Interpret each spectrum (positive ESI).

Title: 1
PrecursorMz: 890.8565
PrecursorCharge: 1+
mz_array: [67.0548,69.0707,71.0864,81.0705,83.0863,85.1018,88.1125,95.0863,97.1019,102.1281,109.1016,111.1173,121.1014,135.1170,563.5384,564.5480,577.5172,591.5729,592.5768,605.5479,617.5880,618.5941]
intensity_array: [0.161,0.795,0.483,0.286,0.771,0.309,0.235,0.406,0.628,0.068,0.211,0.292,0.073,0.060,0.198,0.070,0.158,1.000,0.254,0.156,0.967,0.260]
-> Composition C57H112NO5+; not identified further. Class: Glycerolipids. Confidence 0.98. Observed at 17.5 min.
Peaks:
- 67.0548 C5H7+
- 69.0707 C5H9+
- 71.0864 C5H11+
- 81.0705 C6H9+
- 83.0863 C6H11+
- 85.1018 C6H13+
- 95.0863 C7H11+
- 97.1019 C7H13+
- 109.1016 C8H13+
- 111.1173 C8H15+
- 121.1014 C9H13+
- 135.1170 C10H15+
- 591.5729 C39H75O3+
- 617.5880 C41H77O3+

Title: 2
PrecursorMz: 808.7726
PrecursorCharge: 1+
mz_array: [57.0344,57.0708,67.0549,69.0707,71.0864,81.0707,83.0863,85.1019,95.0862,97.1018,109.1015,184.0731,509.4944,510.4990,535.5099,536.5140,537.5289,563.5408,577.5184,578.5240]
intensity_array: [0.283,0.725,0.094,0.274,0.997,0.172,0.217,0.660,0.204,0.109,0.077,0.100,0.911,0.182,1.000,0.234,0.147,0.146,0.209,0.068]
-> Ion C51H102NO5+, likely [M+NH4]+ of C51H98O5; structure open. Class: Glycerolipids. Confidence 0.96. Observed at 17.0 min.
Peaks:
- 57.0344 C3H5O+
- 57.0708 C4H9+
- 67.0549 C5H7+
- 69.0707 C5H9+
- 71.0864 C5H11+
- 81.0707 C6H9+
- 83.0863 C6H11+
- 85.1019 C6H13+
- 95.0862 C7H11+
- 97.1018 C7H13+
- 109.1015 C8H13+
- 509.4944 C33H65O3+
- 535.5099 C35H67O3+
- 537.5289 C35H69O3+
- 563.5408 C37H71O3+

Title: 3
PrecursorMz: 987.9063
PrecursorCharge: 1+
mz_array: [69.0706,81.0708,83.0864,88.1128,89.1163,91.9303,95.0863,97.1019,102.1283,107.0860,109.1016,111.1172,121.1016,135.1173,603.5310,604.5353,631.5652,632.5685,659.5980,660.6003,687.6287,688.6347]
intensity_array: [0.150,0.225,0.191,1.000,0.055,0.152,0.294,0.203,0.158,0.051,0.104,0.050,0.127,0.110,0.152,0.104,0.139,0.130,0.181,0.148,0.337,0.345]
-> Composition C62H119N2O6+; not identified further. Another ion of the same compound would help confirm this. Confidence 0.93. Observed at 17.5 min.
Peaks:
- 69.0706 C5H9+
- 81.0708 C6H9+
- 83.0864 C6H11+
- 88.1128 C5H14N+
- 95.0863 C7H11+
- 97.1019 C7H13+
- 102.1283 C6H16N+
- 107.0860 C8H11+
- 109.1016 C8H13+
- 111.1172 C8H15+
- 121.1016 C9H13+
- 135.1173 C10H15+
- 603.5310 C34H71N2O6+
- 604.5353 C38H70NO4+
- 632.5685 C40H74NO4+
- 660.6003 C42H78NO4+

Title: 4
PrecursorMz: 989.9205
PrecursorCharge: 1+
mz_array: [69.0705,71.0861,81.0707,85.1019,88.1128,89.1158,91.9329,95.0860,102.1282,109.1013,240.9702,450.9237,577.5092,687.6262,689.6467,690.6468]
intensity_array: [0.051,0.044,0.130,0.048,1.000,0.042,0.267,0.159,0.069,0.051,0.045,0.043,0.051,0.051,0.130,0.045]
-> Composition C62H121N2O6+; not identified further. Another ion of the same compound would help confirm this. Confidence 0.93. Observed at 17.8 min.
Peaks:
- 69.0705 C5H9+
- 71.0861 C5H11+
- 81.0707 C6H9+
- 85.1019 C6H13+
- 88.1128 C5H14N+
- 95.0860 C7H11+
- 102.1282 C6H16N+
- 109.1013 C8H13+
- 687.6262 C40H83N2O6+
- 690.6468 C44H84NO4+

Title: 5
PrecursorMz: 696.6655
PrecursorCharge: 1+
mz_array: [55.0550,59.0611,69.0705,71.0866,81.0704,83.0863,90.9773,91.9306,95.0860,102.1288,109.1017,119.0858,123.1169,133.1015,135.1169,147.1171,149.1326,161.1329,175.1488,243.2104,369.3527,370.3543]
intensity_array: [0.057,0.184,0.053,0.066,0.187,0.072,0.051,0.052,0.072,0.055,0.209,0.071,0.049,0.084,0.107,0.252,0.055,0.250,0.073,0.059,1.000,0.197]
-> Fragments are those of a cholesteryl ester. Mass fits CE 20:1, C47H82O2, as [M+NH4]+. The chain is known only by its carbons and double bonds. Observed at 17.7 min.
Peaks:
- 55.0550 C4H7+
- 69.0705 C5H9+
- 71.0866 C5H11+
- 81.0704 C6H9+
- 83.0863 C6H11+
- 95.0860 C7H11+
- 102.1288 C6H16N+
- 109.1017 C8H13+
- 119.0858 C9H11+
- 123.1169 C9H15+
- 133.1015 C10H13+
- 135.1169 C10H15+
- 147.1171 C11H15+
- 149.1326 C11H17+
- 161.1329 C12H17+
- 175.1488 C13H19+
- 243.2104 C18H27+
- 369.3527 C27H45+

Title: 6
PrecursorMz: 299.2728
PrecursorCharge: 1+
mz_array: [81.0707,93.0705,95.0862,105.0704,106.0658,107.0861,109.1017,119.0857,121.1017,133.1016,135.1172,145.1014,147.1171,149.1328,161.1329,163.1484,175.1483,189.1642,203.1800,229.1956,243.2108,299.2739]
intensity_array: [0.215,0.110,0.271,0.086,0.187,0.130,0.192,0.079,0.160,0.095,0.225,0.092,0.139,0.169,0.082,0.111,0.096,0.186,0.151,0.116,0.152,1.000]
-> Composition C22H35+; not identified further. Confidence 0.98. Observed at 17.0 min.
Peaks:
- 81.0707 C6H9+
- 93.0705 C7H9+
- 95.0862 C7H11+
- 105.0704 C8H9+
- 107.0861 C8H11+
- 109.1017 C8H13+
- 119.0857 C9H11+
- 121.1017 C9H13+
- 133.1016 C10H13+
- 135.1172 C10H15+
- 145.1014 C11H13+
- 147.1171 C11H15+
- 149.1328 C11H17+
- 161.1329 C12H17+
- 163.1484 C12H19+
- 175.1483 C13H19+
- 189.1642 C14H21+
- 203.1800 C15H23+
- 229.1956 C17H25+
- 243.2108 C18H27+
- 299.2739 precursor

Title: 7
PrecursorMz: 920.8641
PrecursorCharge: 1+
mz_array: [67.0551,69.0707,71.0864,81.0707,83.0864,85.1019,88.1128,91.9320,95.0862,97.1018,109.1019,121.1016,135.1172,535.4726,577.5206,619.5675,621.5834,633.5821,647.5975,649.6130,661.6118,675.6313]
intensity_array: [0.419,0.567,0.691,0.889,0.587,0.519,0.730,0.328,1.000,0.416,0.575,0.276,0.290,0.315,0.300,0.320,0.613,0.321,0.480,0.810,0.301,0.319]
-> Composition C58H114NO6+; not identified further. Class: Glycerolipids. Confidence 0.98. Observed at 17.5 min.
Peaks:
- 67.0551 C5H7+
- 69.0707 C5H9+
- 71.0864 C5H11+
- 81.0707 C6H9+
- 83.0864 C6H11+
- 85.1019 C6H13+
- 95.0862 C7H11+
- 97.1018 C7H13+
- 109.1019 C8H13+
- 121.1016 C9H13+
- 135.1172 C10H15+
- 535.4726 C34H63O4+
- 577.5206 C37H69O4+
- 619.5675 C40H75O4+
- 621.5834 C40H77O4+
- 633.5821 C41H77O4+
- 647.5975 C42H79O4+
- 649.6130 C42H81O4+
- 675.6313 C44H83O4+

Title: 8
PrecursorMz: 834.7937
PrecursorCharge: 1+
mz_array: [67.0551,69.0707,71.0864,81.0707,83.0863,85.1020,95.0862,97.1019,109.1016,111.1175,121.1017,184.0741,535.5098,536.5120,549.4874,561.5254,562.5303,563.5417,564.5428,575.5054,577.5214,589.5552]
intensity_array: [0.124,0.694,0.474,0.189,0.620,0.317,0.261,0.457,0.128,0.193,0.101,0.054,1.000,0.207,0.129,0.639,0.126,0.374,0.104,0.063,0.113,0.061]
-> Tentative composition C53H104NO5+. Observed at 17.0 min.
Peaks:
- 67.0551 C5H7+
- 69.0707 C5H9+
- 71.0864 C5H11+
- 81.0707 C6H9+
- 83.0863 C6H11+
- 85.1020 C6H13+
- 95.0862 C7H11+
- 97.1019 C7H13+
- 109.1016 C8H13+
- 111.1175 C8H15+
- 121.1017 C9H13+
- 535.5098 C35H67O3+
- 549.4874 C35H65O4+
- 561.5254 C37H69O3+
- 563.5417 C37H71O3+
- 577.5214 C37H69O4+
- 589.5552 C39H73O3+

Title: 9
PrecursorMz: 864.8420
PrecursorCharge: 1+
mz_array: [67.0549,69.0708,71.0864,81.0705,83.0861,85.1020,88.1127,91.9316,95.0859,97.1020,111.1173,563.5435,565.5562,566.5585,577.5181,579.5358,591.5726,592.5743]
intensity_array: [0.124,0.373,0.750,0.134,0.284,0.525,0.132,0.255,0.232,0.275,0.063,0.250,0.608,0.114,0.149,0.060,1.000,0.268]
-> Composition C55H110NO5+; not identified further. Class: Glycerolipids. Confidence 0.99. Observed at 17.5 min.
Peaks:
- 67.0549 C5H7+
- 69.0708 C5H9+
- 71.0864 C5H11+
- 81.0705 C6H9+
- 83.0861 C6H11+
- 85.1020 C6H13+
- 95.0859 C7H11+
- 97.1020 C7H13+
- 111.1173 C8H15+
- 563.5435 C37H71O3+
- 565.5562 C37H73O3+
- 579.5358 C37H71O4+
- 591.5726 C39H75O3+

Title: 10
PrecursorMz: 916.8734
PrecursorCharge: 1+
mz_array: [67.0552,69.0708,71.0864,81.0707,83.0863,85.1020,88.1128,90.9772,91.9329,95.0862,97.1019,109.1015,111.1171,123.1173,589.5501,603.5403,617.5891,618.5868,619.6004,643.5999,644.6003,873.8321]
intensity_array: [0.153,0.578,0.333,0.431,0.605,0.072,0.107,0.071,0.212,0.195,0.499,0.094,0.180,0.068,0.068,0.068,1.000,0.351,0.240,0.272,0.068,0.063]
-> Composition C59H114NO5+; not identified further. Class: Glycerolipids. Confidence 0.91. Observed at 17.5 min.
Peaks:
- 67.0552 C5H7+
- 69.0708 C5H9+
- 71.0864 C5H11+
- 81.0707 C6H9+
- 83.0863 C6H11+
- 85.1020 C6H13+
- 95.0862 C7H11+
- 97.1019 C7H13+
- 109.1015 C8H13+
- 111.1171 C8H15+
- 123.1173 C9H15+
- 603.5403 C39H71O4+
- 617.5891 C41H77O3+
- 618.5868 C40H76NO3+
- 873.8321 C57H109O5+

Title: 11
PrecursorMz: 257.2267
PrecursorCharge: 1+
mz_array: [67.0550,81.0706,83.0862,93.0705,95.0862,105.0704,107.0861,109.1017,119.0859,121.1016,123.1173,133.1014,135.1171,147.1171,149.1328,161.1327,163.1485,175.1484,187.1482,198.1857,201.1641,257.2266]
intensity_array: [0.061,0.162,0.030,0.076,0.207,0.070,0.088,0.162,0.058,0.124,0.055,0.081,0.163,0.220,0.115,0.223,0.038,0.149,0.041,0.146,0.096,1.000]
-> Composition C19H29+; not identified further. Class: Steroids and steroid derivatives. Confidence 1.00. Observed at 17.3 min.
Chance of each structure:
- Androstane-3,17-diol, CC12CCC3C(CCC4CC(O)CCC43C)C1CCC2O as [M+H-2H2O]+, p=0.17
- CC12CCCC1C1CC=C3CC(O)CCC3(C)C1CC2 as [M+H-H2O]+, p=0.09
- CC12CCCC=C1CCC1C2CCC2(C)C(O)CCC12 as [M+H-H2O]+, p=0.09
- none of these, p=0.65
Peaks:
- 67.0550 C5H7+
- 81.0706 C6H9+
- 83.0862 C6H11+
- 93.0705 C7H9+
- 95.0862 C7H11+
- 105.0704 C8H9+
- 107.0861 C8H11+
- 109.1017 C8H13+
- 119.0859 C9H11+
- 121.1016 C9H13+
- 123.1173 C9H15+
- 133.1014 C10H13+
- 135.1171 C10H15+
- 147.1171 C11H15+
- 149.1328 C11H17+
- 161.1327 C12H17+
- 163.1485 C12H19+
- 175.1484 C13H19+
- 187.1482 C14H19+
- 201.1641 C15H21+
- 257.2266 precursor

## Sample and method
Organism or sample type: Homo sapiens
Acquired on: Q-Exactive
Preparation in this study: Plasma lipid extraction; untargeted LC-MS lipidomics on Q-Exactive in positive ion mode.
Material: plasma
Method: positive mode LC-MS, Q-Exactive
Clinical group: normal control
Dataset: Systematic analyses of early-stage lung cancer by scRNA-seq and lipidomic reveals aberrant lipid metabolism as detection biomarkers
